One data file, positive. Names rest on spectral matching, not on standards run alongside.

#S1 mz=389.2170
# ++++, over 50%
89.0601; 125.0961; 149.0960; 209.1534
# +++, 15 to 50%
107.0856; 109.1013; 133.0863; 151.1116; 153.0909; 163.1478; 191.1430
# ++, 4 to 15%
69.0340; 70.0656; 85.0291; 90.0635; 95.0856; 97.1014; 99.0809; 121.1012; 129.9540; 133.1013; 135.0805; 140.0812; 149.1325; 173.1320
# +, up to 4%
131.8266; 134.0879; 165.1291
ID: Level 4: C19H32O8 | [M+H]+. RT 1.6 min.
Peak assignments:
  209.1534: C13H21O2+
  191.1430: C13H19O+
  173.1320: C13H17+
  163.1478: C12H19+
  153.0909: C9H13O2+
  151.1116: C10H15O+
  149.1325: C11H17+
  149.0960: C10H13O+
  135.0805: C9H11O+
  133.1013: C10H13+
  133.0863: C6H13O3+
  125.0961: C8H13O+
  109.1013: C8H13+
  107.0856: C8H11+
  99.0809: C6H11O+
  97.1014: C7H13+
  95.0856: C7H11+
  89.0601: C4H9O2+
  85.0291: C4H5O2+
  69.0340: C4H5O+

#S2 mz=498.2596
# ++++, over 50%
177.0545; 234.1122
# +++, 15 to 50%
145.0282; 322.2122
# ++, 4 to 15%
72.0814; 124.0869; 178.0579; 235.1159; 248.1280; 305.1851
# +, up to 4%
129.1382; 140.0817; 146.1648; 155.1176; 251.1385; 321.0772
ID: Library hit: Di-feruloyl-spermidine; C27H35N3O6; [M+H]+; COc1cc(C=CC(=O)NCCCCNCCCNC(=O)C=Cc2ccc(O)c(OC)c2)ccc1O. No standard was run, so an isomer is possible. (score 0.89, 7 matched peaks). RT 2.1 min.
Peak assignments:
  322.2122: C17H28N3O3+
  234.1122: C13H16NO3+ (piece *CCCNC(=O)C=Cc1ccc(O)c(OC)c1)
  177.0545: C10H9O3+ feruloyl acylium
  146.1648: C7H20N3+
  145.0282: C9H5O2+

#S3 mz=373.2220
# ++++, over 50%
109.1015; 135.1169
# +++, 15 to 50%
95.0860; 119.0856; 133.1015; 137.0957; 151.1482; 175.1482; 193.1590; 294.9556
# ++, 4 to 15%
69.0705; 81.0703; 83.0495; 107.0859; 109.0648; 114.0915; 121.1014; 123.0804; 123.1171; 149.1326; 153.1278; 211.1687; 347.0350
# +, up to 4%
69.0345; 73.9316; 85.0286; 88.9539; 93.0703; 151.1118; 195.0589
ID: Level 3: C19H32O7 | [M+H]+ | CC1=C(CCC(C)OC2OC(CO)C(O)C(O)C2O)C(C)(C)CC(=O)C1 or isomer. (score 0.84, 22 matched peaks). RT 2.2 min.
Peak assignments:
  211.1687: C13H23O2+
  193.1590: C13H21O+
  175.1482: C13H19+
  153.1278: C10H17O+
  151.1482: C11H19+
  151.1118: C10H15O+
  149.1326: C11H17+
  137.0957: C9H13O+
  133.1015: C10H13+
  123.1171: C9H15+
  123.0804: C8H11O+
  119.0856: C9H11+
  109.1015: C8H13+
  109.0648: C7H9O+
  107.0859: C8H11+
  95.0860: C7H11+
  93.0703: C7H9+
  85.0286: C4H5O2+
  83.0495: C5H7O+
  81.0703: C6H9+

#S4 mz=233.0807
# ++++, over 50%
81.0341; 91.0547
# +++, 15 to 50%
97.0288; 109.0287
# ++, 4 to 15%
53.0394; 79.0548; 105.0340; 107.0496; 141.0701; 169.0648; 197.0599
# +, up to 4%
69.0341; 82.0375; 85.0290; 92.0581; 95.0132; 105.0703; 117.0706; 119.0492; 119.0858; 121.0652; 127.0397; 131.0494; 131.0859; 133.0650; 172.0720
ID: Level 2: Goniothalenol | C13H12O4 | [M+H]+ | O=C1C=CC2OC(c3ccccc3)C(O)C2O1. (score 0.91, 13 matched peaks). RT 2.5 min.
Peak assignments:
  169.0648: C12H9O+ loss of CH2O2 + H2O
  141.0701: C11H9+ loss of C2H4O4
  121.0652: C8H9O+
  117.0706: C9H9+
  109.0287: C6H5O2+
  107.0496: C7H7O+
  105.0340: C7H5O+
  97.0288: C5H5O2+
  95.0132: C5H3O2+
  91.0547: C7H7+ benzyl/tropylium
  81.0341: C5H5O+
  79.0548: C6H7+ (piece *c1ccccc1)
  53.0394: C4H5+

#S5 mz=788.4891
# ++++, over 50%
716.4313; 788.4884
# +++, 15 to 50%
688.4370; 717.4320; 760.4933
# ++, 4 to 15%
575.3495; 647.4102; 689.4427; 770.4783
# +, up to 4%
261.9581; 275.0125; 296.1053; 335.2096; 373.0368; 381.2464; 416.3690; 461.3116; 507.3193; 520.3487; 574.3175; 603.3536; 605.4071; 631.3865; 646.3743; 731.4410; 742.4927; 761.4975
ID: Formula C38H67N7O9, ion [M+Na]+. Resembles Comptonellin D (C=CC(C)CC1NC(=O)C(CC(C)CO)N(C)C(=O)C(C)N(C)C(=O)C(C(C)CC)NC(=O)C(C(O)C(C)C)NC(=O)C(C)N(C)C(=O)C(C)N(C)C1=O) but not peak for peak; possibly an isomer. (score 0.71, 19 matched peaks). RT 4.4 min.
Peak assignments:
  788.4884: C38H67N7NaO9+ (precursor)
  770.4783: C38H65N7NaO8+ loss of H2O
  760.4933: C37H67N7NaO8+ loss of CO
  716.4313: C34H59N7NaO8+ loss of C4H8O
  688.4370: C33H59N7NaO7+
  647.4102: C31H56N6NaO7+
  575.3495: C35H47N2O5+
  574.3175: C22H45N7NaO9+
  381.2464: C14H33N6O6+

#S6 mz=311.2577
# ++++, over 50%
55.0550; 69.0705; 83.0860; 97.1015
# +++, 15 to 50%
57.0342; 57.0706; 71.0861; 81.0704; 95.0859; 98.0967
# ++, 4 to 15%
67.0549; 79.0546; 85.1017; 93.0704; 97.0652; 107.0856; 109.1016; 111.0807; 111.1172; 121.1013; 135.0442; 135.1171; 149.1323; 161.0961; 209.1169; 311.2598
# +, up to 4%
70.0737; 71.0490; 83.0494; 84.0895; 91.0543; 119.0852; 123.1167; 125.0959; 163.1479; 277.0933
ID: [M+H-H2O]+ of MG 16:1, C19H36O4; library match, given at the level the spectrum supports. The chain is known only by its carbons and double bonds. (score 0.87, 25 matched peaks). RT 7.1 min.
Peak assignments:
  311.2598: C19H35O3+ (precursor)
  163.1479: C12H19+
  149.1323: C11H17+
  125.0959: C8H13O+
  123.1167: C9H15+
  111.1172: C8H15+
  111.0807: C7H11O+
  109.1016: C8H13+
  107.0856: C8H11+
  97.1015: C7H13+
  97.0652: C6H9O+
  95.0859: C7H11+
  93.0704: C7H9+
  85.1017: C6H13+
  83.0860: C6H11+
  81.0704: C6H9+
  79.0546: C6H7+
  71.0861: C5H11+
  71.0490: C4H7O+
  69.0705: C5H9+
  67.0549: C5H7+
  57.0706: C4H9+
  57.0342: C3H5O+
  55.0550: C4H7+

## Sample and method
Source: Euphorbiaceae
MS platform: Q-Exactive Plus
Preparation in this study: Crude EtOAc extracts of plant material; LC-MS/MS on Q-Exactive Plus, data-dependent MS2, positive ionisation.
Extract: ethyl acetate
Setting: New Caledonia
Method: Q-Exactive Plus, ddMS2, positive mode
Material: plant crude extract
Dataset: New Caledonian Euphorbiaceae part2
